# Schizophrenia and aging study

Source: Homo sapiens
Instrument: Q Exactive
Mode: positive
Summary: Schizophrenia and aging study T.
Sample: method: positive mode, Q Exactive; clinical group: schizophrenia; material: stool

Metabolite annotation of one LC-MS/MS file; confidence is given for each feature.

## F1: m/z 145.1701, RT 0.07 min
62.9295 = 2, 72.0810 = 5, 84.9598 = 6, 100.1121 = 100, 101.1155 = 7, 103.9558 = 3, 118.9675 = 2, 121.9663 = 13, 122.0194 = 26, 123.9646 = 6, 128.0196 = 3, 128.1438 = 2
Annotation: Likely formula C8H20N2 ([M+H]+, ion C8H21N2+). Likely class: Organonitrogen compounds. Confidence 0.92.
Possible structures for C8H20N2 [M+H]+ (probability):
  N,N'-diethylbutane-1,4-diamine, CCNCCCCNCC (0.17)
  none of these (0.83)

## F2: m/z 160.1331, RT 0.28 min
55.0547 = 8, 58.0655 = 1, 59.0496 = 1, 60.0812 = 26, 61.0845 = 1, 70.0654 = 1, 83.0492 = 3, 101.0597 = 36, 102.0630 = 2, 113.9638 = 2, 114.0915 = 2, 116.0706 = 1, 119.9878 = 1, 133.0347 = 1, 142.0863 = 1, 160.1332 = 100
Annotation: Ion formula C8H18NO2+; adduct and structure open. Confidence 1.00.

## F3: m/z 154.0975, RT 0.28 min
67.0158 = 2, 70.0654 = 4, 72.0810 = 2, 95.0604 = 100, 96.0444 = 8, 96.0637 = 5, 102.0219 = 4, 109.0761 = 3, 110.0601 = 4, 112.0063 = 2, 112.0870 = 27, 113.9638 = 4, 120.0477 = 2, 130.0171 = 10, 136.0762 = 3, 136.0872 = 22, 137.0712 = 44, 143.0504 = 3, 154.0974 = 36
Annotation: C7H11N3O, seen as [M+H]+; assigned to N-Acetylhistamine, CC(=O)NCCc1c[nH]cn1. Confidence 0.90.
Possible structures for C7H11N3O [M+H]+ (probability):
  N-Acetylhistamine, CC(=O)NCCc1c[nH]cn1 (0.90)
  none of these (0.10)

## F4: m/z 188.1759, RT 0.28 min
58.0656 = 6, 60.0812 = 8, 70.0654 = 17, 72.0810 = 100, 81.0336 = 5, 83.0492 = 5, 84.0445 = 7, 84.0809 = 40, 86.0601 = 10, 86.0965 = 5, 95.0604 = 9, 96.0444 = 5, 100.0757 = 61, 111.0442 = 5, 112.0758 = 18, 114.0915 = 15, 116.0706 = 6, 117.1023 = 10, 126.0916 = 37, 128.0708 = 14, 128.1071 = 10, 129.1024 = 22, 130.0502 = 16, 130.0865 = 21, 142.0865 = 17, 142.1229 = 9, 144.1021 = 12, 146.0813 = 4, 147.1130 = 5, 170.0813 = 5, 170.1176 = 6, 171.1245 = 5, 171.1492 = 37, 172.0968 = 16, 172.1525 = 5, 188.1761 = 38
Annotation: Level 2: N1-Acetylspermidine | C9H21N3O | [M+H]+ | CC(=O)NCCCNCCCCN

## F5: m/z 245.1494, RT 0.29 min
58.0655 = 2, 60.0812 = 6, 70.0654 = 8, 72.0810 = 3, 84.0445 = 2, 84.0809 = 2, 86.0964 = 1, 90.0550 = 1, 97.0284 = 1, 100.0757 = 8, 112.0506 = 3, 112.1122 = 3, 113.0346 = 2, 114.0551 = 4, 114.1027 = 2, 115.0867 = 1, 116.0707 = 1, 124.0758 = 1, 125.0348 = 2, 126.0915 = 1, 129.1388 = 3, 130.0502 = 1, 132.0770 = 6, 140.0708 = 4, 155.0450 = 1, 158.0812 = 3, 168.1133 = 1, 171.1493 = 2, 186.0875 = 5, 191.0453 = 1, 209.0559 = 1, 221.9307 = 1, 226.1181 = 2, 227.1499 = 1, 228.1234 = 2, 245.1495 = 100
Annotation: Ion formula C11H21N2O4+; adduct and structure open. Confidence 0.99.

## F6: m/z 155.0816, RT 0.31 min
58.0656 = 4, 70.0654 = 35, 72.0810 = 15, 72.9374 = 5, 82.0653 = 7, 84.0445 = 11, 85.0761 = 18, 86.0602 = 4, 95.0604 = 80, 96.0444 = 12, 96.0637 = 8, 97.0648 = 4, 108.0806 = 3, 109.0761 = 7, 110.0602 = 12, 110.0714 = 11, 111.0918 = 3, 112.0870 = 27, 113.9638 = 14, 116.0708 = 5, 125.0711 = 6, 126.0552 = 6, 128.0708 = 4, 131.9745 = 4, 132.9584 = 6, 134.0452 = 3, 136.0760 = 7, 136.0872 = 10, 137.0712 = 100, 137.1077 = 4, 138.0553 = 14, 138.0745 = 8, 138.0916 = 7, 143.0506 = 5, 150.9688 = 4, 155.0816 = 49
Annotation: Ion formula C7H11N2O2+; adduct and structure open. Confidence 0.98.

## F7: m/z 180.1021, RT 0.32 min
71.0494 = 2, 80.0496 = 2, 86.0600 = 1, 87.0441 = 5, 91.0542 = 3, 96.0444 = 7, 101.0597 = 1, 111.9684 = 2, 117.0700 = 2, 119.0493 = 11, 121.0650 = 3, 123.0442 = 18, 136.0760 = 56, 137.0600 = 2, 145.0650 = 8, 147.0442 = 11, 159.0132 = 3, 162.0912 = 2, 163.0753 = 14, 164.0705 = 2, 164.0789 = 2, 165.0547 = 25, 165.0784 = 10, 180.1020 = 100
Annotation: Ion formula C10H14NO2+; adduct and structure open. Confidence 1.00.
Possible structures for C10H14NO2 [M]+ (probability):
  carboxybutylpyridinium, O=C(O)CCCC[n+]1ccccc1 (0.18)
  none of these (0.82)

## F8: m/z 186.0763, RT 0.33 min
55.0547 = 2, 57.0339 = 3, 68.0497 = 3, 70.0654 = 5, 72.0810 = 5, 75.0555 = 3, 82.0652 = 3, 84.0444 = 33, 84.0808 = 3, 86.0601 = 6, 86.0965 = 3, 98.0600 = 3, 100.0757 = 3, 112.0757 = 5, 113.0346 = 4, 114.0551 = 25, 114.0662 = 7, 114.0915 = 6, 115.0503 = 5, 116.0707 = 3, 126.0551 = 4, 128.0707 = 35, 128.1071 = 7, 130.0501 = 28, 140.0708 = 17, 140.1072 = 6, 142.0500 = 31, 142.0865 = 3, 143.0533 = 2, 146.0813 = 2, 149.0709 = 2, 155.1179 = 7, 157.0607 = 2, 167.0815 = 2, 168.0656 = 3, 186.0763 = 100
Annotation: Best ion formula, uncertain: C8H12NO4+. Confidence 0.81.

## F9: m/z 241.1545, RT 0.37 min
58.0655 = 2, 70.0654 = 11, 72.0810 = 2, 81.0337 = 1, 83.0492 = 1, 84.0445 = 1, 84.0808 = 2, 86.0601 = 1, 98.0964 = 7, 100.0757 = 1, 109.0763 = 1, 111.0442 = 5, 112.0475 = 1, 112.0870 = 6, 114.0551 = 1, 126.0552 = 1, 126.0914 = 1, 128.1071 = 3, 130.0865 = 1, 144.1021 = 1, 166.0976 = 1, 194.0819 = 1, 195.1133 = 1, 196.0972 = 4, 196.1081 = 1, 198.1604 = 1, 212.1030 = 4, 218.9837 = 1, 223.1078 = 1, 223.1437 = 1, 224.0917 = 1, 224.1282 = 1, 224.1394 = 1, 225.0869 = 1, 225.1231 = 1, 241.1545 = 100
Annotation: Ion formula C12H21N2O3+; adduct and structure open. Confidence 0.93.

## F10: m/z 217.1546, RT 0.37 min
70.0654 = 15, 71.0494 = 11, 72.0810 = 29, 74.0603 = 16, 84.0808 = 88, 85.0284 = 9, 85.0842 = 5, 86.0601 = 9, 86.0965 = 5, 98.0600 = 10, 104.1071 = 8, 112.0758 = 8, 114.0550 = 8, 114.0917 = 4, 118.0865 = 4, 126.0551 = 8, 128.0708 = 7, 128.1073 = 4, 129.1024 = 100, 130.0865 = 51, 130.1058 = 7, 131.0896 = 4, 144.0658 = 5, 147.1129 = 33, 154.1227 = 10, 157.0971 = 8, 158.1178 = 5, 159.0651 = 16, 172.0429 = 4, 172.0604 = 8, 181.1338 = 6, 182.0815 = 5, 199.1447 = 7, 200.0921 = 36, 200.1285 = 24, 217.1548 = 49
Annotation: Likely formula C10H20N2O3 ([M+H]+, ion C10H21N2O3+). Confidence 0.93.
Possible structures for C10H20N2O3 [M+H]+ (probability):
  Lys-C4:0, CCCC(=O)NC(CCCCN)C(=O)O (0.30)
  Ornithine-C5:0, CCCCC(=O)NC(CCCN)C(=O)O (0.03)
  none of these (0.67)

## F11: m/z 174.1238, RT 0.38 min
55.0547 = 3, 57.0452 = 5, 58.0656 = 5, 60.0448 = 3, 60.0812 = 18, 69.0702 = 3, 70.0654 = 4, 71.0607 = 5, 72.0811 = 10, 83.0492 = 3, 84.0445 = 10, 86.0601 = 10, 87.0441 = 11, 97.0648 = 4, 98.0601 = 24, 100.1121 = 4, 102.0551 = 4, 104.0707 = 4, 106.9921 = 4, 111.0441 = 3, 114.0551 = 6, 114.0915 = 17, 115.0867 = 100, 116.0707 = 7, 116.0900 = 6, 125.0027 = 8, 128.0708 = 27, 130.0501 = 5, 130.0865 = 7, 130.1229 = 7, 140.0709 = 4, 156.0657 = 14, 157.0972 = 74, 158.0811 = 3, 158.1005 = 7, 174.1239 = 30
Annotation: Likely formula C7H15N3O2 ([M+H]+, ion C7H16N3O2+). Confidence 0.83.

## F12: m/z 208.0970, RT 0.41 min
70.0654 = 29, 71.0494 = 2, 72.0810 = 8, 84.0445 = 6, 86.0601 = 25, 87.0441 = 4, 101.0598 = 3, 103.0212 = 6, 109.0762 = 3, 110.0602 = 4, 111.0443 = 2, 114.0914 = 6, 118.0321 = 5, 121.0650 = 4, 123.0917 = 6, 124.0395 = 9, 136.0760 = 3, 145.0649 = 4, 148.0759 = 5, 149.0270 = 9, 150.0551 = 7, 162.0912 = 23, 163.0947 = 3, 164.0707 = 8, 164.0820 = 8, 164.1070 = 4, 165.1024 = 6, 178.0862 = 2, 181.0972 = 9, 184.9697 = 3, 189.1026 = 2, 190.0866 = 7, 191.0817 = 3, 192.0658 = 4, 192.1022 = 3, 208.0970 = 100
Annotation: Likely formula C11H13NO3 ([M+H]+, ion C11H14NO3+). Confidence 0.76.
